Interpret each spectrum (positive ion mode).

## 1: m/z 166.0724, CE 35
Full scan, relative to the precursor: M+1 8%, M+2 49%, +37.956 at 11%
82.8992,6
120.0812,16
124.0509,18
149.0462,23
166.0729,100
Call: C6H8N5O+; most likely C6H7N5O as [M+H]+. No structure assigned. RT = 2.9 min.
Ranked candidates for C6H7N5O [M+H]+: 7-MeG, Cn1cnc2nc(N)nc(O)c21 (0.39) | 9-Methylguanine, Cn1cnc2c(O)nc(N)nc21 (0.11) | 1-Methylguanine, Cn1c(N)nc2nc[nH]c2c1=O (0.03) | none of these (0.47)
Fragment ions: 166.0729 C6H8N5O+ (precursor) | 149.0462 C6H5N4O+ (loss of NH3) | 124.0509 C5H6N3O+ (loss of CH2N2)

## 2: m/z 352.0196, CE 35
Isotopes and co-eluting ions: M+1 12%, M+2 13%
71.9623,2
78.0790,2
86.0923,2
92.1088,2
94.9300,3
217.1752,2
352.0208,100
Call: No confident match or formula. RT = 2.9 min

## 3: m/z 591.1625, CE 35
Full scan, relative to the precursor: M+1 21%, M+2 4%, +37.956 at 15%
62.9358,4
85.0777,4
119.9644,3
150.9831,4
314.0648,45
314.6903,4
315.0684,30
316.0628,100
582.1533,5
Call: No annotation. RT = 2.9 min

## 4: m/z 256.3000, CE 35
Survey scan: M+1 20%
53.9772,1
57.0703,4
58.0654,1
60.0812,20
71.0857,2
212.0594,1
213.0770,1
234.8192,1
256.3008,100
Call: [M]+ of C17H38N: Trimethyltetradecylammonium, CCCCCCCCCCCCCC[N+](C)(C)C, or an isomer much like it. Likely class: Organonitrogen compounds. RT = 2.9 min.
Ranked candidates for C17H38N [M]+: Trimethyltetradecylammonium, CCCCCCCCCCCCCC[N+](C)(C)C (0.94) | none of these (0.06)
Fragment ions: 256.3008 C17H38N+ (precursor) | 71.0857 C5H11+ | 60.0812 C3H10N+ | 58.0654 C3H8N+ | 57.0703 C4H9+

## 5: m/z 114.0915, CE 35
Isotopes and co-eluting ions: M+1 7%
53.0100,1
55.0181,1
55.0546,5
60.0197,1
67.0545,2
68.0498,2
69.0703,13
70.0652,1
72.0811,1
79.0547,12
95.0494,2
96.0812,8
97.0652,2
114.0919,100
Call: Composition C6H12NO+; not identified further. RT = 2.9 min.
Fragment ions: 114.0919 C6H12NO+ (precursor) | 97.0652 C6H9O+ (loss of NH3) | 96.0812 C6H10N+ (loss of H2O) | 79.0547 C6H7+ (loss of H2O + NH3) | 72.0811 C4H10N+ (loss of C2H2O) | 70.0652 C4H8N+ (loss of C2H4O) | 69.0703 C5H9+ (loss of CH3NO) | 68.0498 C4H6N+ (loss of C2H6O) | 67.0545 C5H7+ (loss of CH5NO) | 55.0546 C4H7+ (loss of C2H5NO) | 55.0181 C3H3O+ (loss of C3H9N)

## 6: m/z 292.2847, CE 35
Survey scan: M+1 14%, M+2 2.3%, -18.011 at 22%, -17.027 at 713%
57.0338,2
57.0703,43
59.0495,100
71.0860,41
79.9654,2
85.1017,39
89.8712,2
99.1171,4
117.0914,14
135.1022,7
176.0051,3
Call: C16H38NO3+; most likely C16H34O3 as [M+NH4]+. No structure assigned. RT = 3.0 min.
Fragment ions: 135.1022 C6H15O3+ | 117.0914 C6H13O2+ | 99.1171 C7H15+ | 85.1017 C6H13+ | 71.0860 C5H11+ | 59.0495 C3H7O+ | 57.0703 C4H9+

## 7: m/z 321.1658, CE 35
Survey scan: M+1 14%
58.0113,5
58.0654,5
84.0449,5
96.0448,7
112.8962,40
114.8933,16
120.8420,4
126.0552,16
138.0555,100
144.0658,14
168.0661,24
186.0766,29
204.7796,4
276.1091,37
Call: Composition C13H25N2O7+; not identified further. Likely class: Organooxygen compounds. RT = 3.0 min.
Fragment ions: 276.1091 C11H18NO7+ (loss of C2H7N) | 186.0766 C8H12NO4+ | 168.0661 C8H10NO3+ | 144.0658 C6H10NO3+ | 138.0555 C7H8NO2+ | 126.0552 C6H8NO2+ | 96.0448 C5H6NO+ | 84.0449 C4H6NO+ | 58.0654 C3H8N+

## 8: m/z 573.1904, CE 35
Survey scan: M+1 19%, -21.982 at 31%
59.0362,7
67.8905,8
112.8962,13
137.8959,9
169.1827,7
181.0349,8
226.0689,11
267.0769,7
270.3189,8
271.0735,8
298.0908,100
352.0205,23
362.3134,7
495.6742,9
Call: C22H34N2NaO14+; most likely C11H17NO7 as [2M+Na]+. No structure assigned. Another ion of the same compound would help confirm this. RT = 3.0 min.
Fragment ions: 298.0908 C11H17NNaO7+ | 267.0769 C15H11N2O3+ | 226.0689 C8H13NNaO5+ | 181.0349 C5H9O7+

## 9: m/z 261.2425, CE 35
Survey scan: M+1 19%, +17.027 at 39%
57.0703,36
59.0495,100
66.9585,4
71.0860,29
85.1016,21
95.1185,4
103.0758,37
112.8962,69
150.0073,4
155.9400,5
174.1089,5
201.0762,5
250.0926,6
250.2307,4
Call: C15H33O3+; most likely C15H32O3 as [M+H]+. No structure assigned. Likely class: Organooxygen compounds. RT = 3.0 min.
Ranked candidates for C15H32O3 [M+H]+: 1-[2-(2-methoxyethoxy)ethoxy]decane, CCCCCCCCCCOCCOCCOC (0.45) | none of these (0.55)
Fragment ions: 103.0758 C5H11O2+ | 85.1016 C6H13+ | 71.0860 C5H11+ | 59.0495 C3H7O+ | 57.0703 C4H9+

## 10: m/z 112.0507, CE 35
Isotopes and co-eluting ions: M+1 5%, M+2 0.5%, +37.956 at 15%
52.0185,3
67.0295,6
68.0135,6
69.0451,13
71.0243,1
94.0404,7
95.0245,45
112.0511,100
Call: Cytosine, C4H5N3O, [M+H]+, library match (level 2). SMILES N=c1ccnc(O)[nH]1. (Diazines). RT = 3.0 min.
Fragment ions: 112.0511 C4H6N3O+ (precursor) | 95.0245 C4H3N2O+ (loss of NH3) | 94.0404 C4H4N3+ (loss of H2O) | 71.0243 C2H3N2O+ (loss of C2H3N) | 69.0451 C3H5N2+ (loss of HNCO) | 68.0135 C3H2NO+ (loss of CH4N2) | 67.0295 C3H3N2+ (loss of CH3NO) | 52.0185 C3H2N+ (loss of CH4N2O)

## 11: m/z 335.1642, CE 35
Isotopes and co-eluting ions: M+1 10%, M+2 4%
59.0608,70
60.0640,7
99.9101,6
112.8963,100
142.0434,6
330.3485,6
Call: Not annotated. RT = 3.0 min

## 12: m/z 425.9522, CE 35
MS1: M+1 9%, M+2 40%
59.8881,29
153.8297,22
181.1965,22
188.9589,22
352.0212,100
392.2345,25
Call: Not annotated. RT = 3.0 min

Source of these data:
Source: Vibrio cholerae
Instrument: Thermo Fusion Orbitrap
Study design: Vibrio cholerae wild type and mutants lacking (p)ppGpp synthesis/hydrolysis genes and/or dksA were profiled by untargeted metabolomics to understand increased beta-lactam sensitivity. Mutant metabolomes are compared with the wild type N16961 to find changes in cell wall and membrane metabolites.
Strain: N16961 background
Material: bacterial cells
Method: hilic pos
This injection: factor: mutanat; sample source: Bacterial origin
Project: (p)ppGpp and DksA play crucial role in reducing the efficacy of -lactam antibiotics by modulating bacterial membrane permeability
